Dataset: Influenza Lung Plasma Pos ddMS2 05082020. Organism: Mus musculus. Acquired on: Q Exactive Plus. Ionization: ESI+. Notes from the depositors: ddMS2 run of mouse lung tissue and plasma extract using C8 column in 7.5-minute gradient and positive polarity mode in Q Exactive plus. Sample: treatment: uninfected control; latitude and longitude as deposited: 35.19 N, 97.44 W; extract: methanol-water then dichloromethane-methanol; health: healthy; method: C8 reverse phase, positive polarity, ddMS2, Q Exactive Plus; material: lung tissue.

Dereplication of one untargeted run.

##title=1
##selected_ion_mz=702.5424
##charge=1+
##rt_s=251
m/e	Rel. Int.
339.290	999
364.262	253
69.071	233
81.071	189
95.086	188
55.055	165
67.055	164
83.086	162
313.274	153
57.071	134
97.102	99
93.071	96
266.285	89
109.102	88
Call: Lipid PE O-34:2 (C39H76NO7P, [M+H]+); chains and positions are not fixed. Estimated probability 0.92.
Annotated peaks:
- m/z 55.055 C4H7+
- m/z 57.071 C4H9+
- m/z 67.055 C5H7+
- m/z 69.071 C5H9+
- m/z 81.071 C6H9+
- m/z 83.086 C6H11+
- m/z 93.071 C7H9+
- m/z 95.086 C7H11+
- m/z 97.102 C7H13+
- m/z 109.102 C8H13+
- m/z 266.285 C18H36N+
- m/z 313.274 C19H37O3+
- m/z 339.290 C21H39O3+
- m/z 364.262 C18H39NO4P+

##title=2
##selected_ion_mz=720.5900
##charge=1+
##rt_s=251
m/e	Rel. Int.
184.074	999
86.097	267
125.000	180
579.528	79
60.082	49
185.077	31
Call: [M+H]+ of PC O-32:0, C40H82NO7P (rule-based lipid annotation). Sum composition; the individual chains are not resolved.
Annotated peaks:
- m/z 60.082 C3H10N+
- m/z 86.097 C5H12N+
- m/z 125.000 C2H6O4P+
- m/z 184.074 C5H15NO4P+

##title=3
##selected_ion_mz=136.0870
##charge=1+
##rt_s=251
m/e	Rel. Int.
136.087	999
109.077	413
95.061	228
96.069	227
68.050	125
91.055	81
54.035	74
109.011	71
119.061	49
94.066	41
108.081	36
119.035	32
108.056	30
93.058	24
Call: The ion is C7H10N3+. Estimated probability 1.00.
Annotated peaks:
- m/z 54.035 C3H4N+ (C4H6N2 lost)
- m/z 68.050 C4H6N+ (C3H4N2 lost)
- m/z 94.066 C6H8N+ (CH2N2 lost)
- m/z 95.061 C5H7N2+ (C2H3N lost)
- m/z 108.056 C5H6N3+ (C2H4 lost)
- m/z 109.077 C6H9N2+ (HCN lost)
- m/z 119.061 C7H7N2+ (NH3 lost)
- m/z 136.087 C7H10N3+ precursor

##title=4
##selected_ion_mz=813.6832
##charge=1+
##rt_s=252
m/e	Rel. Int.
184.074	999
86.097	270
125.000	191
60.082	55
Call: Level 3: SM 42:2;O2 | C47H93N2O6P | [M+H]+. Only the total of carbons and double bonds is known.
Annotated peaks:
- m/z 60.082 C3H10N+
- m/z 86.097 C5H12N+
- m/z 125.000 C2H6O4P+
- m/z 184.074 C5H15NO4P+

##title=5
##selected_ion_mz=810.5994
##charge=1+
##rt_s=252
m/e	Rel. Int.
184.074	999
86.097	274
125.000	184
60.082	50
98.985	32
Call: PC 38:4, C46H84NO8P, [M+H]+; phosphatidylcholine by its class-specific fragments.
Annotated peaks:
- m/z 60.082 C3H10N+
- m/z 86.097 C5H12N+
- m/z 125.000 C2H6O4P+
- m/z 184.074 C5H15NO4P+

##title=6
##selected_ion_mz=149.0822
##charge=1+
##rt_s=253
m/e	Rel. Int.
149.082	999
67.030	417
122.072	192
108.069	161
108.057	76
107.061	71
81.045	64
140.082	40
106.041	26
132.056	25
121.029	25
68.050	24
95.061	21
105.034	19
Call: The ion is C7H9N4+. Estimated probability 1.00.
Annotated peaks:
- m/z 67.030 C3H3N2+ (C4H6N2 lost)
- m/z 68.050 C4H6N+ (C3H3N3 lost)
- m/z 81.045 C4H5N2+ (C3H4N2 lost)
- m/z 95.061 C5H7N2+ (C2H2N2 lost)
- m/z 106.041 C5H4N3+ (C2H5N lost)
- m/z 107.061 C6H7N2+ (CH2N2 lost)
- m/z 108.057 C5H6N3+ (C2H3N lost)
- m/z 108.069 C6H8N2+•
- m/z 122.072 C6H8N3+ (HCN lost)
- m/z 132.056 C7H6N3+ (NH3 lost)
- m/z 149.082 C7H9N4+ precursor

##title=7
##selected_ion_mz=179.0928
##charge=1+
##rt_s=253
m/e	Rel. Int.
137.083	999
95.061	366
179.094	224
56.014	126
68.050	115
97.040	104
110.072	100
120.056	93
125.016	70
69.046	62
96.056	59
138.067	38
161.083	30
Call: The ion is C8H11N4O+. Estimated probability 1.00.
Annotated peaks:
- m/z 56.014 C2H2NO+
- m/z 68.050 C4H6N+
- m/z 69.046 C3H5N2+
- m/z 95.061 C5H7N2+ (C3H4N2O lost)
- m/z 96.056 C4H6N3+ (C4H5NO lost)
- m/z 97.040 C4H5N2O+ (C4H6N2 lost)
- m/z 110.072 C5H8N3+ (C3H3NO lost)
- m/z 120.056 C6H6N3+ (C2H5NO lost)
- m/z 137.083 C6H9N4+ (C2H2O lost)
- m/z 179.094 C8H11N4O+ precursor

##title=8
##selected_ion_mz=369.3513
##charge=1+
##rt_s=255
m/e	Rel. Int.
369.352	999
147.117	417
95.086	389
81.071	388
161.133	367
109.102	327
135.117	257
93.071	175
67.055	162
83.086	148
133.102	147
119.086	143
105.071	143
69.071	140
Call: The ion is C27H45+. Likely class: Steroids and steroid derivatives. Estimated probability 1.00.
Annotated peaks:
- m/z 67.055 C5H7+
- m/z 69.071 C5H9+
- m/z 81.071 C6H9+
- m/z 83.086 C6H11+
- m/z 93.071 C7H9+
- m/z 95.086 C7H11+
- m/z 105.071 C8H9+
- m/z 109.102 C8H13+
- m/z 119.086 C9H11+
- m/z 133.102 C10H13+
- m/z 135.117 C10H15+
- m/z 147.117 C11H15+
- m/z 161.133 C12H17+
- m/z 369.352 C27H45+ precursor

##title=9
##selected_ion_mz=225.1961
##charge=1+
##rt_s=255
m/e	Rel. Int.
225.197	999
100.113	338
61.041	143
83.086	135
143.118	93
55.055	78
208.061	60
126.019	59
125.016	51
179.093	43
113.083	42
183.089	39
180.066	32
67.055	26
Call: [M+H]+ of C13H24N2O: Dicyclohexylurea, O=C(NC1CCCCC1)NC1CCCCC1. Likely class: Organic carbonic acids and derivatives. Estimated probability 0.97.
Annotated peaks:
- m/z 55.055 C4H7+
- m/z 67.055 C5H7+
- m/z 83.086 C6H11+
- m/z 100.113 C6H14N+
- m/z 143.118 C7H15N2O+ (C6H10 lost)
- m/z 225.197 C13H25N2O+ precursor
Ranked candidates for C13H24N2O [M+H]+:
- Dicyclohexylurea, O=C(NC1CCCCC1)NC1CCCCC1, p=97%
- something else, p=3%

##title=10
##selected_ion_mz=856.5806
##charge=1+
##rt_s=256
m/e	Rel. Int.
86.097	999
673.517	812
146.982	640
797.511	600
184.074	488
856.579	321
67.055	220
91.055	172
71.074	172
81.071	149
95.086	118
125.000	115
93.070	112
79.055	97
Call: C48H84NNaO8P+; most likely C48H84NO8P as [M+Na]+. No structure assigned. Likely class: Glycerophospholipids. Estimated probability 0.91.
Annotated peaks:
- m/z 67.055 C5H7+
- m/z 79.055 C6H7+
- m/z 81.071 C6H9+
- m/z 86.097 C5H12N+
- m/z 91.055 C7H7+
- m/z 93.070 C7H9+
- m/z 95.086 C7H11+
- m/z 146.982 C2H5NaO4P+
- m/z 797.511 C45H75NaO8P+ (C3H9N lost)
- m/z 856.579 C48H84NNaO8P+ precursor

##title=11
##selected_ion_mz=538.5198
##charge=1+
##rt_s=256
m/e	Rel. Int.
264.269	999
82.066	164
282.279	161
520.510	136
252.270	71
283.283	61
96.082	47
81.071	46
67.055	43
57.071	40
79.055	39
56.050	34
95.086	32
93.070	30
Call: Fragments are those of a ceramide. Mass fits Cer 18:1;O2/16:0, C34H67NO3, as [M+H]+. Double-bond positions are not determined.
Annotated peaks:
- m/z 57.071 C4H9+
- m/z 67.055 C5H7+
- m/z 81.071 C6H9+
- m/z 82.066 C5H8N+
- m/z 96.082 C6H10N+
- m/z 252.270 C17H34N+
- m/z 264.269 C18H34N+
- m/z 520.510 C34H66NO2+ (H2O lost)

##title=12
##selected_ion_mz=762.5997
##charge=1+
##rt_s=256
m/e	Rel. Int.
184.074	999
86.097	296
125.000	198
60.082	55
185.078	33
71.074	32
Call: [M+H]+ of PC 34:0, C42H84NO8P (rule-based lipid annotation). Only the total of carbons and double bonds is known.
Annotated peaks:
- m/z 60.082 C3H10N+
- m/z 86.097 C5H12N+
- m/z 125.000 C2H6O4P+
- m/z 184.074 C5H15NO4P+

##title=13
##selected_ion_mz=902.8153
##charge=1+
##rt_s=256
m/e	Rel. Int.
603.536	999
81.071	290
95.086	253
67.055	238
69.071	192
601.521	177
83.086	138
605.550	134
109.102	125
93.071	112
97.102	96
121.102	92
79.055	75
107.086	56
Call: Lipid: TG 54:3 (C57H104O6, [M+NH4]+).
Annotated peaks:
- m/z 67.055 C5H7+
- m/z 69.071 C5H9+
- m/z 79.055 C6H7+
- m/z 81.071 C6H9+
- m/z 83.086 C6H11+
- m/z 93.071 C7H9+
- m/z 95.086 C7H11+
- m/z 97.102 C7H13+
- m/z 107.086 C8H11+
- m/z 109.102 C8H13+
- m/z 121.102 C9H13+
- m/z 601.521 C39H69O4+
- m/z 603.536 C39H71O4+

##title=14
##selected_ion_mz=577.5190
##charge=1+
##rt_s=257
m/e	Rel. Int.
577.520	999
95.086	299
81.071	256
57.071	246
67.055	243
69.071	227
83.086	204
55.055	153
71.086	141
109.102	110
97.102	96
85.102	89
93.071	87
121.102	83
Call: Ion formula probably C37H69O4+.
Annotated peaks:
- m/z 55.055 C4H7+
- m/z 57.071 C4H9+
- m/z 67.055 C5H7+
- m/z 69.071 C5H9+
- m/z 71.086 C5H11+
- m/z 81.071 C6H9+
- m/z 83.086 C6H11+
- m/z 85.102 C6H13+
- m/z 93.071 C7H9+
- m/z 95.086 C7H11+
- m/z 97.102 C7H13+
- m/z 109.102 C8H13+
- m/z 121.102 C9H13+
- m/z 577.520 C37H69O4+ precursor

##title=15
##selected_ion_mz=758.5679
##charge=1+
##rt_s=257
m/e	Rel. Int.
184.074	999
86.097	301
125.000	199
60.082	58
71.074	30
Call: Lipid: PC 34:2 (C42H80NO8P, [M+H]+).
Annotated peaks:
- m/z 60.082 C3H10N+
- m/z 86.097 C5H12N+
- m/z 125.000 C2H6O4P+
- m/z 184.074 C5H15NO4P+

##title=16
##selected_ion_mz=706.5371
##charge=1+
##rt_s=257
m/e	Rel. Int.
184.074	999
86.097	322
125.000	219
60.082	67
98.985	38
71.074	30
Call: Fragments are those of a phosphatidylcholine. Mass fits PC 30:0, C38H76NO8P, as [M+H]+.
Annotated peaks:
- m/z 60.082 C3H10N+
- m/z 86.097 C5H12N+
- m/z 125.000 C2H6O4P+
- m/z 184.074 C5H15NO4P+

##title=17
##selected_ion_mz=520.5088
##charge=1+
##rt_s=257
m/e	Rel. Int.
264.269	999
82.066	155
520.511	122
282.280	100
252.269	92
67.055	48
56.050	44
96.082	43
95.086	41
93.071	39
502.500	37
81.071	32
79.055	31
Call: ceramide; Cer 18:1;O2/16:0; C34H67NO3; [M+H-H2O]+. Double-bond positions are not determined.
Annotated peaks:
- m/z 56.050 C3H6N+
- m/z 67.055 C5H7+
- m/z 82.066 C5H8N+
- m/z 95.086 C7H11+
- m/z 96.082 C6H10N+
- m/z 252.269 C17H34N+
- m/z 264.269 C18H34N+
- m/z 282.280 C18H36NO+
- m/z 520.511 C34H66NO2+ precursor

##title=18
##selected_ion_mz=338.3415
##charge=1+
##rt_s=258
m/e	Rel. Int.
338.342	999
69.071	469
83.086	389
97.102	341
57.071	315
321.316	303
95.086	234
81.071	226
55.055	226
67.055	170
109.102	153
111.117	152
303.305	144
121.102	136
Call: FA 22:1 amide, C22H43NO, [M+H]+ (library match). Double-bond position and branching are not determined.
Annotated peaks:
- m/z 55.055 C4H7+
- m/z 57.071 C4H9+
- m/z 67.055 C5H7+
- m/z 69.071 C5H9+
- m/z 81.071 C6H9+
- m/z 83.086 C6H11+
- m/z 95.086 C7H11+
- m/z 97.102 C7H13+
- m/z 109.102 C8H13+
- m/z 111.117 C8H15+
- m/z 121.102 C9H13+
- m/z 303.305 C22H39+ (H2O + NH3 lost)
- m/z 321.316 C22H41O+ (NH3 lost)
- m/z 338.342 C22H44NO+ precursor

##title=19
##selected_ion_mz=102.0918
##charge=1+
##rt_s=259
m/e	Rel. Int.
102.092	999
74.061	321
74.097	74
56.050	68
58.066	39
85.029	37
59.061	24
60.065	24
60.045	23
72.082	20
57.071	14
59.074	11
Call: The ion is C5H12NO+. Likely class: Carboxylic acids and derivatives. Estimated probability 1.00.
Annotated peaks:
- m/z 56.050 C3H6N+ (C2H6O lost)
- m/z 57.071 C4H9+ (CH3NO lost)
- m/z 58.066 C3H8N+ (C2H4O lost)
- m/z 60.045 C2H6NO+ (C3H6 lost)
- m/z 72.082 C4H10N+ (CH2O lost)
- m/z 74.061 C3H8NO+ (C2H4 lost)
- m/z 74.097 C4H12N+ (CO lost)
- m/z 102.092 C5H12NO+ precursor

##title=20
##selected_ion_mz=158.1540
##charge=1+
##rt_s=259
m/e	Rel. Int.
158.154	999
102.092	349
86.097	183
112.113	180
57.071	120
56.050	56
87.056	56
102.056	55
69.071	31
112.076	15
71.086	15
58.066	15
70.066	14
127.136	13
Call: C9H20NO+; most likely C9H19NO as [M+H]+. No structure assigned. Estimated probability 0.93.
Annotated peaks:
- m/z 56.050 C3H6N+
- m/z 57.071 C4H9+
- m/z 58.066 C3H8N+
- m/z 69.071 C5H9+ (C4H11NO lost)
- m/z 71.086 C5H11+ (C4H9NO lost)
- m/z 86.097 C5H12N+ (C4H8O lost)
- m/z 102.092 C5H12NO+ (C4H8 lost)
- m/z 112.113 C7H14N+ (C2H6O lost)
- m/z 158.154 C9H20NO+ precursor

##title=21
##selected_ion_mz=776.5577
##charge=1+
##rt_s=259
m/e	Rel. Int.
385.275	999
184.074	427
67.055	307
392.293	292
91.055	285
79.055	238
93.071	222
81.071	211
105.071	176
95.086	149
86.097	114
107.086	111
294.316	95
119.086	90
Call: The ion is C45H79NO7P+. Likely class: Glycerophospholipids. Estimated probability 1.00.
Annotated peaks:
- m/z 67.055 C5H7+
- m/z 79.055 C6H7+
- m/z 81.071 C6H9+
- m/z 86.097 C5H12N+
- m/z 91.055 C7H7+
- m/z 93.071 C7H9+
- m/z 95.086 C7H11+
- m/z 105.071 C8H9+
- m/z 107.086 C8H11+
- m/z 119.086 C9H11+
- m/z 184.074 C5H15NO4P+
- m/z 392.293 C20H43NO4P+

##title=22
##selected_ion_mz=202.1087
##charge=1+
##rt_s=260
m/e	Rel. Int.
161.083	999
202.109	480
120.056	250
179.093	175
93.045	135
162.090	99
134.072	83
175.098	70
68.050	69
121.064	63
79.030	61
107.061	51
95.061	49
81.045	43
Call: The ion is C10H12N5+. Estimated probability 0.99.
Annotated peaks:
- m/z 68.050 C4H6N+
- m/z 79.030 C4H3N2+
- m/z 81.045 C4H5N2+
- m/z 93.045 C5H5N2+
- m/z 95.061 C5H7N2+
- m/z 107.061 C6H7N2+ (C4H5N3 lost)
- m/z 120.056 C6H6N3+ (C4H6N2 lost)
- m/z 134.072 C7H8N3+ (C3H4N2 lost)
- m/z 161.083 C8H9N4+ (C2H3N lost)
- m/z 175.098 C9H11N4+ (HCN lost)
- m/z 202.109 C10H12N5+ precursor

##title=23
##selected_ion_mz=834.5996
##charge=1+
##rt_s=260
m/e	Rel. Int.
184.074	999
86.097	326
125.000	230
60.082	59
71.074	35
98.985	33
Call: PC 40:6, C48H84NO8P, [M+H]+; phosphatidylcholine by its class-specific fragments.
Annotated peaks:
- m/z 60.082 C3H10N+
- m/z 86.097 C5H12N+
- m/z 125.000 C2H6O4P+
- m/z 184.074 C5H15NO4P+

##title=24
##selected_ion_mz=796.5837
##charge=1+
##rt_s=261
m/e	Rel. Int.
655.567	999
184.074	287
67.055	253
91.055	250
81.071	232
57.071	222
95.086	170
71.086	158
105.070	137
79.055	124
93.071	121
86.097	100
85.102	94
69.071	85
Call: The ion is C45H83NO8P+. Estimated probability 1.00.
Annotated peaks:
- m/z 57.071 C4H9+
- m/z 67.055 C5H7+
- m/z 69.071 C5H9+
- m/z 71.086 C5H11+
- m/z 79.055 C6H7+
- m/z 81.071 C6H9+
- m/z 85.102 C6H13+
- m/z 86.097 C5H12N+
- m/z 91.055 C7H7+
- m/z 93.071 C7H9+
- m/z 95.086 C7H11+
- m/z 105.070 C8H9+
- m/z 184.074 C5H15NO4P+
- m/z 655.567 C43H75O4+

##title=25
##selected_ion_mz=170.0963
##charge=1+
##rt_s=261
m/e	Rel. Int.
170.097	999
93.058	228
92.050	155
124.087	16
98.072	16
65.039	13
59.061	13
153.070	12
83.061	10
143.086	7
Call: The ion is C12H12N+. Likely class: Benzene and substituted derivatives. Estimated probability 1.00.
Annotated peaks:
- m/z 65.039 C5H5+
- m/z 92.050 C6H6N+ (C6H6 lost)
- m/z 93.058 C6H7N+•
- m/z 153.070 C12H9+ (NH3 lost)
- m/z 170.097 C12H12N+ precursor

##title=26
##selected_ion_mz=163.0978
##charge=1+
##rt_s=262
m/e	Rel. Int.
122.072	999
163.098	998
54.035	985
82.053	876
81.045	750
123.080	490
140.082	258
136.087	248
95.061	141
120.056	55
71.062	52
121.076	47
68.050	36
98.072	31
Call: The ion is C8H11N4+. Estimated probability 1.00.
Annotated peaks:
- m/z 54.035 C3H4N+
- m/z 81.045 C4H5N2+ (C4H6N2 lost)
- m/z 95.061 C5H7N2+ (C3H4N2 lost)
- m/z 120.056 C6H6N3+ (C2H5N lost)
- m/z 121.076 C7H9N2+ (CH2N2 lost)
- m/z 122.072 C6H8N3+ (C2H3N lost)
- m/z 123.080 C6H9N3+•
- m/z 136.087 C7H10N3+ (HCN lost)
- m/z 163.098 C8H11N4+ precursor

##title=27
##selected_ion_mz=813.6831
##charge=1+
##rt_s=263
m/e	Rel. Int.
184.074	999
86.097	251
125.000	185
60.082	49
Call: Fragments are those of a sphingomyelin. Mass fits SM 42:2;O2, C47H93N2O6P, as [M+H]+.
Annotated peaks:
- m/z 60.082 C3H10N+
- m/z 86.097 C5H12N+
- m/z 125.000 C2H6O4P+
- m/z 184.074 C5H15NO4P+

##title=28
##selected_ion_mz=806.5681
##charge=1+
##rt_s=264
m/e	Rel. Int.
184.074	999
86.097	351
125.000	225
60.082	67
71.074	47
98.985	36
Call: Lipid: PC 38:6 (C46H80NO8P, [M+H]+). Sum composition; the individual chains are not resolved.
Annotated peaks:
- m/z 60.082 C3H10N+
- m/z 86.097 C5H12N+
- m/z 125.000 C2H6O4P+
- m/z 184.074 C5H15NO4P+

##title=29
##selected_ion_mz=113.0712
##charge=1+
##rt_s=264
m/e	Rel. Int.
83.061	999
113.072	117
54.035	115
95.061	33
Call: The ion is C5H9N2O+. Estimated probability 1.00.
Annotated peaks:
- m/z 54.035 C3H4N+ (C2H5NO lost)
- m/z 83.061 C4H7N2+ (CH2O lost)
- m/z 113.072 C5H9N2O+ precursor
Ranked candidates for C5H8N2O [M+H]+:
- 2H-pyrimidin-1-ylmethanol, OCN1C=CC=NC1, p=24%
- N#CCCN1COC1 (in silico), p=3%
- something else, p=73%

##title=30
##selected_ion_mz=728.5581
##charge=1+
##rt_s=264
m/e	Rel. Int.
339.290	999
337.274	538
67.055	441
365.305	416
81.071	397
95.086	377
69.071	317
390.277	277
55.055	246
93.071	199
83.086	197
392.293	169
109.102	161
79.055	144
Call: The ion is C41H79NO7P+. Estimated probability 0.99.
Annotated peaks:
- m/z 55.055 C4H7+
- m/z 67.055 C5H7+
- m/z 69.071 C5H9+
- m/z 79.055 C6H7+
- m/z 81.071 C6H9+
- m/z 83.086 C6H11+
- m/z 93.071 C7H9+
- m/z 95.086 C7H11+
- m/z 109.102 C8H13+
- m/z 337.274 C21H37O3+
- m/z 339.290 C21H39O3+
- m/z 392.293 C24H40O4+•
